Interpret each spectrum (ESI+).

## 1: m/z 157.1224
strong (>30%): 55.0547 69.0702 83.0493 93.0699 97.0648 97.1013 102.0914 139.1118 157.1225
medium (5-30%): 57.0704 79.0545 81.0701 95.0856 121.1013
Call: Likely formula C9H16O2 ([M+H]+, ion C9H17O2+). Estimated probability 0.96. RT = 4.7 min.
Peaks:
157.1225: precursor
139.1118: C9H15O+ (loss of H2O)
121.1013: C9H13+ (loss of 2 H2O)
97.1013: C7H13+ (loss of C2H4O2)
97.0648: C6H9O+ (loss of C3H8O)
95.0856: C7H11+ (loss of C2H6O2)
93.0699: C7H9+ (loss of C2H8O2)
83.0493: C5H7O+ (loss of C4H10O)
81.0701: C6H9+ (loss of C3H8O2)
79.0545: C6H7+ (loss of C3H10O2)
69.0702: C5H9+ (loss of C4H8O2)
57.0704: C4H9+ (loss of C5H8O2)
55.0547: C4H7+ (loss of C5H10O2)

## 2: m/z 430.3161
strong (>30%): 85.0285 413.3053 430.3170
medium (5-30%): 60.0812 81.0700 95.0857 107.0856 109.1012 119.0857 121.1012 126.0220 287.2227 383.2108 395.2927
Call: CAR 16:1;O2, C23H43NO6, [M+H]+; acylcarnitine by its class-specific fragments. Only the carbons, unsaturation and extra oxygens of the chain are known. RT = 5.0 min.
Peaks:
430.3170: precursor
287.2227: C16H31O4+ (loss of C7H13NO2)
121.1012: C9H13+
119.0857: C9H11+
109.1012: C8H13+
107.0856: C8H11+
95.0857: C7H11+
85.0285: C4H5O2+
81.0700: C6H9+
60.0812: C3H10N+

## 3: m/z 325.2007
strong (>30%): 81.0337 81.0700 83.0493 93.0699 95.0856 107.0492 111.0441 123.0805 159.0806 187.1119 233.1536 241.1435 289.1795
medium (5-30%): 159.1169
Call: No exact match. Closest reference: FA 18:2;O3 ([M+H-H2O]+ 311.2217), shifted by +13.9793 (+O -H2). That gives C18H29O5+. The link is tentative. RT = 4.9 min.
Peaks:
289.1795: C18H25O3+ (loss of 2 H2O)
159.1169: C12H15+ (loss of C6H14O5)
159.0806: C11H11O+ (loss of C7H18O4)
123.0805: C8H11O+
111.0441: C6H7O2+
107.0492: C7H7O+
95.0856: C7H11+
93.0699: C7H9+
83.0493: C5H7O+
81.0700: C6H9+
81.0337: C5H5O+

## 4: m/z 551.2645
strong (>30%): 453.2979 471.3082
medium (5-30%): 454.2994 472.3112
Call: Likely formula C27H44O8S ([M+Na]+, ion C27H44NaO8S+). Likely class: Steroids and steroid derivatives. Estimated probability 0.92. RT = 5.0 min.
Peaks:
471.3082: C27H44NaO5+ (loss of SO3)
453.2979: C27H42NaO4+ (loss of H2O4S)

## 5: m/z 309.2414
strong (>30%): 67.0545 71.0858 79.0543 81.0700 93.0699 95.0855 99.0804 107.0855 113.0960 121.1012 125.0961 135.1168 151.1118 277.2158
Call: Composition C19H33O3+; not identified further. Estimated probability 1.00. RT = 5.1 min.
Peaks:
277.2158: C18H29O2+ (loss of CH4O)
151.1118: C10H15O+ (loss of C9H18O2)
135.1168: C10H15+ (loss of C9H18O3)
125.0961: C8H13O+ (loss of C11H20O2)
121.1012: C9H13+ (loss of C10H20O3)
113.0960: C7H13O+ (loss of C12H20O2)
107.0855: C8H11+
99.0804: C6H11O+
95.0855: C7H11+
93.0699: C7H9+
81.0700: C6H9+
79.0543: C6H7+
71.0858: C5H11+
67.0545: C5H7+

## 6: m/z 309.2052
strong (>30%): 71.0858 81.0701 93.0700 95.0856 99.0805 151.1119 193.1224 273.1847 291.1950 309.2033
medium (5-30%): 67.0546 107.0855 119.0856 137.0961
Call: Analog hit: FA 18:2;O3 | [M+H-2H2O]+ | delta +15.9949 | +O. That gives C18H29O4+. The scaffold is a hypothesis. RT = 4.9 min.
Peaks:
309.2033: precursor
291.1950: C18H27O3+ (loss of H2O)
273.1847: C18H25O2+ (loss of 2 H2O)
151.1119: C10H15O+ (loss of C8H14O3)
137.0961: C9H13O+ (loss of C9H16O3)
119.0856: C9H11+ (loss of C9H18O4)
107.0855: C8H11+
99.0805: C6H11O+
95.0856: C7H11+
93.0700: C7H9+
81.0701: C6H9+
67.0546: C5H7+

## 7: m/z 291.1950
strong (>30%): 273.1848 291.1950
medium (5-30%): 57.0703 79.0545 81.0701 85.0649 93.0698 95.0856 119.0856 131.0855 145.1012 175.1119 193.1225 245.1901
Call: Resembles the [M+H-H2O]+ spectrum of Prostaglandin A1 (CCCCCC(O)C=CC1C=CC(=O)C1CCCCCCC(=O)O, m/z 319.2268); the precursor differs by -C2H4. That gives C18H27O3+. Treat the relationship as a lead only. May be an in-source fragment of scan 6. RT = 4.9 min.
Peaks:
291.1950: precursor
273.1848: C18H25O2+ (loss of H2O)
245.1901: C17H25O+ (loss of CH2O2)
175.1119: C12H15O+ (loss of C6H12O2)
145.1012: C11H13+ (loss of C7H14O3)
131.0855: C10H11+ (loss of C8H16O3)
119.0856: C9H11+ (loss of C9H16O3)
95.0856: C7H11+ (loss of C11H16O3)
93.0698: C7H9+ (loss of C11H18O3)
81.0701: C6H9+
79.0545: C6H7+
57.0703: C4H9+

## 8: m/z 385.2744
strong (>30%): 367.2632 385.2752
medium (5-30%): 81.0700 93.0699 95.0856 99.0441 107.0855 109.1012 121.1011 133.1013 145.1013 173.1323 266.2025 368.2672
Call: Composition C25H37O3+; not identified further. Likely class: Steroids and steroid derivatives. Estimated probability 1.00. RT = 5.1 min.
Peaks:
385.2752: precursor
367.2632: C25H35O2+ (loss of H2O)
266.2025: C20H26+•
173.1323: C13H17+
145.1013: C11H13+
133.1013: C10H13+
121.1011: C9H13+
109.1012: C8H13+
107.0855: C8H11+
99.0441: C5H7O2+
95.0856: C7H11+
93.0699: C7H9+
81.0700: C6H9+

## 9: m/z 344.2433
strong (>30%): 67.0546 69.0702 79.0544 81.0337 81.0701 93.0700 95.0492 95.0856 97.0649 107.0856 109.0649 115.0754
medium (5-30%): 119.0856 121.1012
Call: Likely formula C18H30O5 ([M+NH4]+, ion C18H34NO5+). Estimated probability 0.97. RT = 4.6 min.
Peaks:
121.1012: C9H13+
119.0856: C9H11+
115.0754: C6H11O2+
109.0649: C7H9O+
107.0856: C8H11+
97.0649: C6H9O+
95.0856: C7H11+
95.0492: C6H7O+
93.0700: C7H9+
81.0701: C6H9+
81.0337: C5H5O+
79.0544: C6H7+
69.0702: C5H9+
67.0546: C5H7+

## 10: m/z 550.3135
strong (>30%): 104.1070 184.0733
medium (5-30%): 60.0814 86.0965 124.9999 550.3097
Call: Composition C26H49NO9P+; not identified further. Likely class: Glycerophospholipids. Estimated probability 0.93. RT = 4.8 min.
Peaks:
550.3097: precursor
184.0733: C5H15NO4P+
124.9999: C2H6O4P+
104.1070: C5H14NO+
86.0965: C5H12N+
60.0814: C3H10N+

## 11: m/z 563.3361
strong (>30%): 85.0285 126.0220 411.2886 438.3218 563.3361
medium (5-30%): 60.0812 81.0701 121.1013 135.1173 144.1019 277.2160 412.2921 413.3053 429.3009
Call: Likely formula C27H50N2O8S ([M+H]+, ion C27H51N2O8S+). Estimated probability 0.92. RT = 4.6 min.
Possible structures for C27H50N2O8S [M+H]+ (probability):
C[N+](C)(C)CC(CC(=O)[O-])OC(=O)CCCCCCCC=CCCCCCCCC(=O)NCCS(=O)(=O)O (in silico), p=19%
something else, p=81%
Peaks:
563.3361: precursor
438.3218: C25H44NO5+ (loss of C2H7NO3S)
429.3009: C24H45O4S+ (loss of C3H6N2O4)
412.2921: C19H42NO8+ (loss of C8H9NS)
411.2886: C19H43N2O5S+ (loss of C8H8O3)
277.2160: C18H29O2+
144.1019: C7H14NO2+
135.1173: C10H15+
126.0220: C2H8NO3S+
121.1013: C9H13+
85.0285: C4H5O2+
81.0701: C6H9+
60.0812: C3H10N+

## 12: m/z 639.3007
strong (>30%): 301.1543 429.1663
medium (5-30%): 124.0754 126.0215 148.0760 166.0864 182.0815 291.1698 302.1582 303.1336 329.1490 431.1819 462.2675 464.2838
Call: Not annotated. RT = 4.6 min

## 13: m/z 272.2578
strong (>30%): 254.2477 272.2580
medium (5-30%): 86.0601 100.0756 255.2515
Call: Likely formula C16H33NO2 ([M+H]+, ion C16H34NO2+). Estimated probability 0.81. RT = 5.1 min.
Possible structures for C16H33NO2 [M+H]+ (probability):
CCCCCCCCCCCCN1CCOC(O)C1 (in silico), p=11%
something else, p=89%
Peaks:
272.2580: precursor
254.2477: C16H32NO+ (loss of H2O)
100.0756: C5H10NO+ (loss of C11H24O)
86.0601: C4H8NO+ (loss of C12H26O)

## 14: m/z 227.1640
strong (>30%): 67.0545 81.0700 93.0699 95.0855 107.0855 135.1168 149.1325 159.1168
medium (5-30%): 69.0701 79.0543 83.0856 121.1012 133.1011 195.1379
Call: Likely formula C13H22O3 ([M+H]+, ion C13H23O3+). Likely class: Fatty Acyls. Estimated probability 0.78. RT = 5.1 min.
Peaks:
195.1379: C12H19O2+ (loss of CH4O)
159.1168: C12H15+ (loss of CH8O3)
149.1325: C11H17+ (loss of C2H6O3)
135.1168: C10H15+ (loss of C3H8O3)
133.1011: C10H13+ (loss of C3H10O3)
121.1012: C9H13+ (loss of C4H10O3)
107.0855: C8H11+ (loss of C5H12O3)
95.0855: C7H11+ (loss of C6H12O3)
93.0699: C7H9+ (loss of C6H14O3)
83.0856: C6H11+ (loss of C7H12O3)
81.0700: C6H9+ (loss of C7H14O3)
79.0543: C6H7+ (loss of C7H16O3)
69.0701: C5H9+ (loss of C8H14O3)
67.0545: C5H7+ (loss of C8H16O3)

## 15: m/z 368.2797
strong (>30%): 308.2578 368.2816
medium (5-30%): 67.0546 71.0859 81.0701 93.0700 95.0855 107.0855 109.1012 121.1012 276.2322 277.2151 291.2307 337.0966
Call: Composition C21H38NO4+; not identified further. Estimated probability 1.00. RT = 4.8 min.
Peaks:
368.2816: precursor
308.2578: C19H34NO2+ (loss of C2H4O2)
291.2307: C19H31O2+ (loss of C2H7NO2)
277.2151: C18H29O2+ (loss of C3H9NO2)
276.2322: C18H30NO+ (loss of C3H8O3)
121.1012: C9H13+
109.1012: C8H13+
107.0855: C8H11+
95.0855: C7H11+
93.0700: C7H9+
81.0701: C6H9+
71.0859: C5H11+
67.0546: C5H7+

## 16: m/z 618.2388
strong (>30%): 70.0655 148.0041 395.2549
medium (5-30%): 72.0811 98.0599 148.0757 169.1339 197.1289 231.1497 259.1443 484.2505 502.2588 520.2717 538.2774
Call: Likely formula C26H45NO10S2 ([M+Na]+, ion C26H45NNaO10S2+). Likely class: Steroids and steroid derivatives. Estimated probability 0.92. RT = 4.9 min.
Possible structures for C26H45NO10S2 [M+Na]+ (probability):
3-Sulfocholyltaurine, CC(CCC(=O)NCCS(=O)(=O)O)C1CCC2C3C(O)CC4CC(OS(=O)(=O)O)CCC4(C)C3CC(O)C12C, p=13%
CC(CCC(=O)NCCS(=O)(=O)O)C1CCC2C3C(OS(=O)(=O)O)CC4CC(O)CCC4(C)C3CC(O)C12C, p=4%
something else, p=83%
Peaks:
520.2717: C26H43NNaO6S+ (loss of H2O4S)
148.0757: C9H10NO+
148.0041: C2H7NNaO3S+
98.0599: C5H8NO+
72.0811: C4H10N+
70.0655: C4H8N+

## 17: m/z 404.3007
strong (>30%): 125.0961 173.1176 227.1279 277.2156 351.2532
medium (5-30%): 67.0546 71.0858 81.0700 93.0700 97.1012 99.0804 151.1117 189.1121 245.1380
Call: Likely formula C21H38O6 ([M+NH4]+, ion C21H42NO6+). Estimated probability 0.99. RT = 5.0 min.
Peaks:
351.2532: C21H35O4+ (loss of 2 H2O + NH3)
277.2156: C18H29O2+ (loss of C3H13NO4)
245.1380: C12H21O5+ (loss of C9H21NO)
189.1121: C9H17O4+
173.1176: C9H17O3+
151.1117: C10H15O+
125.0961: C8H13O+
99.0804: C6H11O+
97.1012: C7H13+
93.0700: C7H9+
81.0700: C6H9+
71.0858: C5H11+
67.0546: C5H7+

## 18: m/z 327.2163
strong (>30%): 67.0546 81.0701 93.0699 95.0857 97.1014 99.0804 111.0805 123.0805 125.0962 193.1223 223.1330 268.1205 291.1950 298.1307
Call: Composition C18H31O5+; not identified further. This ion alone may not settle the call. Estimated probability 0.94. RT = 4.8 min.
Peaks:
291.1950: C18H27O3+ (loss of 2 H2O)
223.1330: C13H19O3+ (loss of C5H12O2)
193.1223: C12H17O2+ (loss of C6H14O3)
125.0962: C8H13O+
123.0805: C8H11O+
111.0805: C7H11O+
99.0804: C6H11O+
97.1014: C7H13+
95.0857: C7H11+
93.0699: C7H9+
81.0701: C6H9+
67.0546: C5H7+

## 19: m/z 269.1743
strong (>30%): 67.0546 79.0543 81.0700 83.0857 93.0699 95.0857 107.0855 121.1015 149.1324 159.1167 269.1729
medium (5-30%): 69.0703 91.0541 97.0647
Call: Unassigned. RT = 4.6 min

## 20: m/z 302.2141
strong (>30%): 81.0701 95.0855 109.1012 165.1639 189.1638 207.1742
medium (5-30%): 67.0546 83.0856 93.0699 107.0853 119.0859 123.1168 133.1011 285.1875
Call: Best ion formula, uncertain: C16H32NO2S+. Estimated probability 0.81. RT = 5.1 min.
Peaks:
285.1875: C16H29O2S+ (loss of NH3)
207.1742: C14H23O+ (loss of C2H9NOS)
189.1638: C14H21+ (loss of C2H11NO2S)
165.1639: C12H21+ (loss of C4H11NO2S)
133.1011: C10H13+ (loss of C6H19NO2S)
123.1168: C9H15+ (loss of C7H17NO2S)
119.0859: C9H11+ (loss of C7H21NO2S)
109.1012: C8H13+ (loss of C8H19NO2S)
107.0853: C8H11+ (loss of C8H21NO2S)
95.0855: C7H11+
93.0699: C7H9+
83.0856: C6H11+
81.0701: C6H9+
67.0546: C5H7+

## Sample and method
Sample origin: Mus musculus
Instrument: Q Exactive
Preparation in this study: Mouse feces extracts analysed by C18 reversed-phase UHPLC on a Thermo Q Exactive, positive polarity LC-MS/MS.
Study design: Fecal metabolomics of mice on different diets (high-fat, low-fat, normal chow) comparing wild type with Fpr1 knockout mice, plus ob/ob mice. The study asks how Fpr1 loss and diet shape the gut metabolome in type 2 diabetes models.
Medium: high-fat diet
Material: feces
Project: SEED - Fpr1
